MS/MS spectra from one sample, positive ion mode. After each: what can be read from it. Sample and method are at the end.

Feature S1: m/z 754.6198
strong (>30%): 264.2688 [C18H34N+]
medium (5-30%): 252.2681 [C17H34N+] 265.2722 574.5585 [C38H72NO2+ loss of C6H12O6]
weak (<5%): 56.0500 59.9569 67.0548 81.0703 82.0655 83.0860 93.1101 95.0855 121.1015 211.9387 282.2806 461.2777
Which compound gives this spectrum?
Head-group and chain ions give hexosylceramide: HexCer 18:1;O2/20:1, C44H83NO8, [M+H]+. Double-bond positions are not determined. Elutes at 10.5 min.

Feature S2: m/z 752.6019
strong (>30%): 262.2533 [C18H32N+] 264.2687 [C18H34N+]
medium (5-30%): 67.0544 [C5H7+] 81.0701 [C6H9+] 112.1221 174.0978 179.1968 214.1429 224.0387 250.2521 290.2848 [C20H36N+] 298.9268 446.3127 [C23H44NO7+] 572.5390 [C38H70NO2+ loss of C6H12O6] 623.7504 652.9386
Annotation?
Fragments are those of a hexosylceramide. Mass fits HexCer 38:3;O2, C44H81NO8, as [M+H]+. Elutes at 9.9 min.

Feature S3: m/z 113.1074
strong (>30%): 69.0451 [C3H5N2+ loss of C3H8] 70.0655 [C4H8N+ loss of C2H5N] 96.0808 [C6H10N+ loss of NH3] 113.1074 [precursor]
medium (5-30%): 55.0548 [C4H7+ loss of C2H6N2] 59.0609 [C2H7N2+ loss of C4H6] 71.0688 72.0811 [C4H10N+ loss of C2H3N] 83.0606 [C4H7N2+ loss of C2H6]
weak (<5%): 58.0656 68.0497 79.0546 81.0576 86.0601 89.0022 94.0654 95.0855 96.0442
What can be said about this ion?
Ion C6H13N2+, likely [M+H]+ of C6H12N2; structure open. Elutes at 11.7 min.
Ranked candidates for C6H12N2 [M+H]+: 2,4,5-trimethyl-2,3-dihydro-1H-imidazole, CC1=C(C)NC(C)N1: 6%; 5,6-dimethyl-1,2,3,6-tetrahydropyrazine, CC1=NCCNC1C: 6%; other: 88%

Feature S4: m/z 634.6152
strong (>30%): 264.2687 [C18H34N+]
medium (5-30%): 252.2681 [C17H34N+] 265.2710 282.2792 [C18H36NO+]
weak (<5%): 56.0503 67.0548 81.0700 95.0858
Identity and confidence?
Head-group and chain ions give ceramide: Cer 18:1;O2/23:1, C41H79NO3, [M+H]+. Elutes at 11.7 min.

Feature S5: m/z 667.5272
strong (>30%): 667.5275 [precursor]
medium (5-30%): 57.0704 [C4H9+] 95.0857 [C7H11+] 311.2948 [C20H39O2+] 327.2299 [C20H32NaO2+] 341.3048 [C21H41O3+] 383.2567 [C23H36NaO3+]
weak (<5%): 67.0546 [C5H7+] 71.0857 [C5H11+] 81.0699 [C6H9+] 105.0701 [C8H9+] 151.1724 241.9958 632.3676
What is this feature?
Ion C41H72NaO5+, likely [M+Na]+ of C41H72O5; structure open. Elutes at 11.2 min.

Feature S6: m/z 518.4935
strong (>30%): 262.2534 [C18H32N+]
medium (5-30%): 250.2529 [C17H32N+] 263.2567 280.2632 [C18H34NO+]
weak (<5%): 58.8882 458.8903
Best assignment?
Ion C34H64NO2+, likely [M+H-H2O]+ of C34H65NO3; structure open. Elutes at 9.8 min.

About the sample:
Source: Mus musculus
Mass spectrometer: Q Exactive
Preparation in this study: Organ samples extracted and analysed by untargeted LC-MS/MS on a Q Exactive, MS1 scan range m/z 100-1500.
This injection: sex: female; material: brain
Data set: ABX 3D Mouse Plates 22-28
Keywords: 3DMouse
